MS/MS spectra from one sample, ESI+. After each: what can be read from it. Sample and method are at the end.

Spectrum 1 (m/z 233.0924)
Strong [50-100%]: [174.0550 [C10H8NO2+] 191.0814 [C10H11N2O2+]]
Medium [10-50%]: [146.0600 [C9H8NO+] 173.0710 [C10H9N2O+] 176.1069 233.0921 [C12H13N2O3+ (precursor)]]
Weak [0-10%]: [145.0758 155.0604 [C10H7N2+] 162.0544 164.0709 [C9H10NO2+] 190.0743 192.0654 215.0821 [C12H11N2O2+] 216.0650]
What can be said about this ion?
C12H13N2O3+; most likely C12H12N2O3 as [M+H]+. No structure assigned. Elutes at 3.0 min.

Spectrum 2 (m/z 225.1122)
Strong [50-100%]: [121.0649 [C8H9O+] 149.0597 [C9H9O2+] 167.0702 [C9H11O3+] 189.0909 [C12H13O2+] 207.1015 [C12H15O3+]]
Medium [10-50%]: [91.0547 [C7H7+] 93.0704 [C7H9+] 105.0703 [C8H9+] 113.9639 161.0963 [C11H13O+] 179.1066 [C11H15O2+] 180.1019 225.1116 [C12H17O4+ (precursor)]]
Weak [0-10%]: [141.9591]
Annotation?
The ion is C12H17O4+. Elutes at 3.3 min.

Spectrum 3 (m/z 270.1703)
Strong [50-100%]: [167.0702 [C9H11O3+] 207.1015 [C12H15O3+] 225.1120 [C12H17O4+]]
Medium [10-50%]: [121.0649 [C8H9O+] 149.0597 161.0956 [C11H13O+] 179.1065 [C11H15O2+] 189.0910 [C12H13O2+]]
Weak [0-10%]: [91.0548 93.0704 105.0701 133.0647 195.1016]
What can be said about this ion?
C14H24NO4+; most likely C14H20O4 as [M+NH4]+. No structure assigned. Elutes at 3.3 min.

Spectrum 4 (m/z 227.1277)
Strong [50-100%]: [209.1170 [C12H17O3+]]
Medium [10-50%]: [121.0649 [C8H9O+] 149.0596 [C9H9O2+] 167.0701 [C9H11O3+] 191.1064 [C12H15O2+]]
Weak [0-10%]: [90.9771 107.0858 121.1012 135.0804 163.1115 [C11H15O+] 227.1266 [C12H19O4+ (precursor)]]
What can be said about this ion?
The ion is C12H19O4+. Elutes at 3.5 min.

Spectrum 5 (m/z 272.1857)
Strong [50-100%]: [209.1171 [C12H17O3+] 227.1275 [C12H19O4+]]
Medium [10-50%]: [167.0701]
Weak [0-10%]: [121.0649 [C8H9O+] 123.0805 149.0596 [C9H9O2+] 155.0701 163.1116 [C11H15O+] 165.1272 191.1065 [C12H15O2+]]
Which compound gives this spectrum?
C14H26NO4+; most likely C14H22O4 as [M+NH4]+. No structure assigned. Elutes at 3.5 min.

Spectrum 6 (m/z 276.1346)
Strong [50-100%]: [160.0756 [C10H10NO+]]
Medium [10-50%]: [217.0971 [C12H13N2O2+] 219.1127 [C12H15N2O2+] 276.1341 [C14H18N3O3+ (precursor)]]
Weak [0-10%]: [162.0912 [C10H12NO+] 201.1021 202.0861 [C12H12NO2+] 234.1237 [C12H16N3O2+]]
Identity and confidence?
Tentative composition C14H18N3O3+. Elutes at 3.7 min.

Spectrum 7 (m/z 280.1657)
Strong [50-100%]: [221.1284 [C12H17N2O2+] 239.0790]
Medium [10-50%]: [193.1335 [C11H17N2O+] 238.1549 [C12H20N3O2+] 280.1654 [C14H22N3O3+ (precursor)]]
Weak [0-10%]: [82.0656 [C5H8N+] 84.0814 [C5H10N+] 90.9772 112.0759 [C6H10NO+] 152.0703 [C8H10NO2+] 153.1023 179.0813 215.9190 262.1541]
What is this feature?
The ion is C14H22N3O3+. Elutes at 3.8 min.

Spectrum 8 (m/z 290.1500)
Strong [50-100%]: [174.0913 [C11H12NO+]]
Medium [10-50%]: [231.1127 [C13H15N2O2+] 233.1283 [C13H17N2O2+] 290.1497 [C15H20N3O3+ (precursor)]]
Which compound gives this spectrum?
Tentative composition C15H20N3O3+. Elutes at 3.9 min.
Chance of each structure for C15H19N3O3 [M+H]+: Antibiotic TAN 1169B, CNC(=O)Oc1ccc2c(c1)C1(C)CCN(C(C)=O)C1N2 0.12; other 0.88

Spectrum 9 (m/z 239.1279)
Strong [50-100%]: [179.1066 [C11H15O2+]]
Medium [10-50%]: [121.0649 [C8H9O+] 203.1066 [C13H15O2+] 221.1171 [C13H17O3+]]
Weak [0-10%]: [90.9770 93.0701 107.0493 [C7H7O+] 123.0803 125.0599 149.0599 [C9H9O2+] 165.0910 167.0703 [C9H11O3+] 175.1120 [C12H15O+] 239.1271 [C13H19O4+ (precursor)]]
Identity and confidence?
C13H19O4+; most likely C13H18O4 as [M+H]+. No structure assigned. Elutes at 3.9 min.

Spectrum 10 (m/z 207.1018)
Strong [50-100%]: [207.1015 [C12H15O3+ (precursor)]]
Medium [10-50%]: [137.0597 [C8H9O2+] 165.0546 [C9H9O3+]]
Weak [0-10%]: [80.9483 109.0650 [C7H9O+] 109.1016 [C8H13+] 115.9642 137.0960 [C9H13O+] 148.0759 151.1120 [C10H15O+] 161.0957 165.0912 [C10H13O2+] 179.0702 [C10H11O3+] 179.1065 [C11H15O2+]]
Annotation?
The ion is C12H15O3+. Elutes at 4.0 min.

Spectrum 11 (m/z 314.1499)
Strong [50-100%]: [255.1126 [C15H15N2O2+]]
Medium [10-50%]: [82.0656 [C5H8N+] 199.1234 [C13H15N2+] 227.1177 [C14H15N2O+] 272.1396 [C15H18N3O2+] 314.1497 [C17H20N3O3+ (precursor)]]
Weak [0-10%]: [77.0967 90.9773 112.0763 [C6H10NO+] 152.0708 177.0660 [C9H9N2O2+] 187.0863 296.1397 [C17H18N3O2+] 308.3643]
Which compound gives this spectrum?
C17H20N3O3+; most likely C17H19N3O3 as [M+H]+. No structure assigned. Elutes at 4.3 min.

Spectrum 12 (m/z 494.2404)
Strong [50-100%]: [179.0854 [C14H11+] 494.2398 [C26H32N5O5+ (precursor)]]
Medium [10-50%]: [140.0816 [C6H10N3O+] 158.0926 [C6H12N3O2+] 175.1189 [C6H15N4O2+] 308.3693]
Weak [0-10%]: [77.0891 77.0935 112.0874 [C5H10N3+] 115.0866 [C5H11N2O+] 178.0778 255.1444 272.1723 [C11H22N5O3+] 308.3329]
Which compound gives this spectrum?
C26H32N5O5+; most likely C26H31N5O5 as [M+H]+. No structure assigned. Elutes at 4.5 min.
Chance of each structure for C26H31N5O5 [M+H]+: NC(N)=NCCCC(NC(=O)OCC1c2ccccc2-c2ccccc21)C(=O)N1CCCC1C(=O)O 0.19; NC(N)=NCCCC(NC(=O)C1CCCN1C(=O)OCC1c2ccccc2-c2ccccc21)C(=O)O 0.19; other 0.62

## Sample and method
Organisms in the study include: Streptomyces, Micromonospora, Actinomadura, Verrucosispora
MS platform: Q Exactive
Preparation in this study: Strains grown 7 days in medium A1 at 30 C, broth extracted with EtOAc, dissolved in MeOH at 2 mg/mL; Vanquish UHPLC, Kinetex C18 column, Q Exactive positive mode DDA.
Material: bacterial culture crude extract
Medium: medium A1
Strain: PTE-048
Time: 7 days
Extract: ethyl acetate
Method: Q Exactive, C18, positive mode
Dataset: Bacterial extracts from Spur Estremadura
